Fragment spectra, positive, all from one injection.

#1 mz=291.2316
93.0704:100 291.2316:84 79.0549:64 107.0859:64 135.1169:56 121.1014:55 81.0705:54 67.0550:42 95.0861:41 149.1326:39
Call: Assigned ions: 135.1169 C10H15+, 107.0859 C8H11+, 93.0704 C7H9+, 79.0549 C6H7+. The ion is C19H31O2+. Likely class: Fatty Acyls. (p = 1.00). CE 27.5.

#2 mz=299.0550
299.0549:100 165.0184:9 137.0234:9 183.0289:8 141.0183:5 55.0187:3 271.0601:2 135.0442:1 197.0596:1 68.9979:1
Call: Peaks explained: 183.0289 C8H7O5+, 165.0184 C8H5O4+, 137.0234 C7H5O3+. Best ion formula, uncertain: C16H11O6+. (p = 0.67). CE 27.5.

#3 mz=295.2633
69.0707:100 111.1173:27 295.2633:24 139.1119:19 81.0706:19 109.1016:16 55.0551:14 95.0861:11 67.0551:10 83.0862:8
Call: Fragment formulas: 139.1119 C9H15O+, 111.1173 C8H15+, 109.1016 C8H13+, 81.0706 C6H9+, 69.0707 C5H9+, 55.0551 C4H7+. The ion is C19H35O2+. (p = 1.00). CE 27.5.

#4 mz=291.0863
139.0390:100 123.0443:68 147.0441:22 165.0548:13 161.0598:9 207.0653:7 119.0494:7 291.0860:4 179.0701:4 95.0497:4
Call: Peaks explained: 139.0390 C7H7O3+, 123.0443 C7H7O2+. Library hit: epicatechin; C15H14O6; [M+H]+; Oc1cc(O)c2c(c1)OC(c1ccc(O)c(O)c1)C(O)C2. Could also be 3`,4,4`,5,7-Pentahydroxyflavan (Oc1cc(O)c2c(c1)OC(c1ccc(O)c(O)c1)CC2O). CE 27.5.

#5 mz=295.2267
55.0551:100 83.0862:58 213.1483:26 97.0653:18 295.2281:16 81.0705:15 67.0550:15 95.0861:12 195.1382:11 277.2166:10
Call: Main product ions: 213.1483 C12H21O3+, 97.0653 C6H9O+, 83.0862 C6H11+, 55.0551 C4H7+. The ion is C18H31O3+. (p = 1.00). CE 27.5.

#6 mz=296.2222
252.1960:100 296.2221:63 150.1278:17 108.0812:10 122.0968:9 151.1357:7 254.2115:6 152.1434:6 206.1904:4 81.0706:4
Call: Peaks explained: 252.1960 C15H26NO2+, 150.1278 C10H16N+, 122.0968 C8H12N+, 108.0812 C7H10N+. The ion is C17H30NO3+. (p = 0.95). CE 27.5.

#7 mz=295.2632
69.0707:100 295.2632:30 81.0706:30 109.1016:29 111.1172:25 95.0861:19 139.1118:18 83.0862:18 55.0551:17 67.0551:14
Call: Main product ions: 81.0706 C6H9+, 69.0707 C5H9+. The ion is C19H35O2+. (p = 1.00). CE 27.5.

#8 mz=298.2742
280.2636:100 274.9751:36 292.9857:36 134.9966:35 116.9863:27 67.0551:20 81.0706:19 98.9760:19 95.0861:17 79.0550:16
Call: Fragment formulas: 280.2636 C18H34NO+, 95.0861 C7H11+, 81.0706 C6H9+, 67.0551 C5H7+. The ion is C18H36NO2+. (p = 0.99). CE 27.5.

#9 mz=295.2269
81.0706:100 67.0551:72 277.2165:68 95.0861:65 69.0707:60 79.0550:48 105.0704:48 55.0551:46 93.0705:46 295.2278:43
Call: Peaks explained: 81.0706 C6H9+, 67.0551 C5H7+. The ion is C18H31O3+. (p = 1.00). CE 27.5.

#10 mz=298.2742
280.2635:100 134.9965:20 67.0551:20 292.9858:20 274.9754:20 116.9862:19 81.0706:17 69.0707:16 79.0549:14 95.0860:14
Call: Main product ions: 280.2635 C18H34NO+, 81.0706 C6H9+, 67.0551 C5H7+. The ion is C18H36NO2+. (p = 0.99). CE 27.5.

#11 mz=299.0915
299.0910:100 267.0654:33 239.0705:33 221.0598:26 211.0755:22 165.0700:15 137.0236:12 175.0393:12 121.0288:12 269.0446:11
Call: Main product ions: 267.0654 C16H11O4+, 239.0705 C15H11O3+, 221.0598 C15H9O2+, 211.0755 C14H11O2+. The ion is C17H15O5+. (p = 1.00). CE 27.5.

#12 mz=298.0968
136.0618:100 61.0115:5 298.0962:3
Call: Marker ions: 136.0618 protonated adenine. Level 2: 5'-methylthioadenosine | C11H15N5O3S | [M+H]+ | CSCC1OC(n2cnc3c(N)ncnc32)C(O)C1O. CE 27.5.

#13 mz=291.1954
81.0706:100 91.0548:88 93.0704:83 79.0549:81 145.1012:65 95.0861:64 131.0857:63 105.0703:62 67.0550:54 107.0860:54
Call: Main product ions: 93.0704 C7H9+, 91.0548 C7H7+, 81.0706 C6H9+, 79.0549 C6H7+. The ion is C18H27O3+. (p = 1.00). CE 27.5.

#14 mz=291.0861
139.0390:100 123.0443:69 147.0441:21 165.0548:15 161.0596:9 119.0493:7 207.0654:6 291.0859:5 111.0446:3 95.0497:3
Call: Assigned ions: 147.0441 C9H7O2+, 139.0390 C7H7O3+, 123.0443 C7H7O2+. epicatechin, C15H14O6, [M+H]+, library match (level 2). SMILES Oc1cc(O)c2c(c1)OC(c1ccc(O)c(O)c1)C(O)C2 Could also be 3`,4,4`,5,7-Pentahydroxyflavan (Oc1cc(O)c2c(c1)OC(c1ccc(O)c(O)c1)CC2O). (Phenylpropanoids and polyketides / Flavonoids). CE 27.5.

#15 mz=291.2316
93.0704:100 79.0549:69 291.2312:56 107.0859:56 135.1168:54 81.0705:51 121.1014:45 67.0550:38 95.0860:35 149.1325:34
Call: Assigned ions: 93.0704 C7H9+, 79.0549 C6H7+. The ion is C19H31O2+. Likely class: Fatty Acyls. (p = 1.00). CE 27.5.

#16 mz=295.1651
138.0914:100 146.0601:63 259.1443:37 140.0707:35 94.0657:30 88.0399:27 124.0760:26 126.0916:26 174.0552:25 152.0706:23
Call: Main product ions: 146.0601 C9H8NO+, 138.0914 C8H12NO+. C15H23N2O4+; most likely C15H22N2O4 as [M+H]+. No structure assigned. (p = 0.82). CE 27.5.

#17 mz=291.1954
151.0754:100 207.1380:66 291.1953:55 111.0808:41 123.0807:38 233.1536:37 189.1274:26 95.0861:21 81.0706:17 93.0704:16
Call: Main product ions: 233.1536 C15H21O2+, 207.1380 C13H19O2+, 189.1274 C13H17O+, 151.0754 C9H11O2+, 123.0807 C8H11O+, 111.0808 C7H11O+. The ion is C18H27O3+. (p = 0.99). CE 27.5.

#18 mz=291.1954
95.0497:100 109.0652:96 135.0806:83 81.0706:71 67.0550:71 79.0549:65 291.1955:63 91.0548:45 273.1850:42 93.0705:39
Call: Assigned ions: 135.0806 C9H11O+, 109.0652 C7H9O+, 95.0497 C6H7O+. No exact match. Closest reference: FA 18:3;O2 ([M+H-H2O]+ 293.2111), shifted by -2.0157 (-H2). 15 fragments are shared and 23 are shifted. Ion formula C18H27O3+. Treat the relationship as a lead only. CE 27.5.

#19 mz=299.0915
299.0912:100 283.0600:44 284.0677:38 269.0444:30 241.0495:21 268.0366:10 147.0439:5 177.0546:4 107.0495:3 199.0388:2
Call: Main product ions: 283.0600 C16H11O5+, 269.0444 C15H9O5+, 241.0495 C14H9O4+. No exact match. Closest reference: 3,4'-dimethoxyflavone, COc1ccc(-c2oc3ccccc3c(=O)c2OC)cc1 ([M+H]+ 283.0965), shifted by +15.9949 (+O). (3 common, 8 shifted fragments) That gives C17H14O5 ([M+H]+). Suggests an extra oxygen (hydroxylated or oxidized form). The formula is firmer than the structure. CE 27.5.

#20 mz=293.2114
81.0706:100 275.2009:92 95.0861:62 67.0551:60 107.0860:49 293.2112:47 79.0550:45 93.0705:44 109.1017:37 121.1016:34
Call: Assigned ions: 275.2009 C18H27O2+, 107.0860 C8H11+, 95.0861 C7H11+, 81.0706 C6H9+, 79.0550 C6H7+, 67.0551 C5H7+. The ion is C18H29O3+. Likely class: Fatty Acyls. (p = 1.00). CE 27.5.

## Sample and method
Source given for the study: Wisteria sinensis
Mass spectrometer: Q Exactive
Data set: Reference metabolome of Wisteria sinensis, several tissues, redundant spectra removed
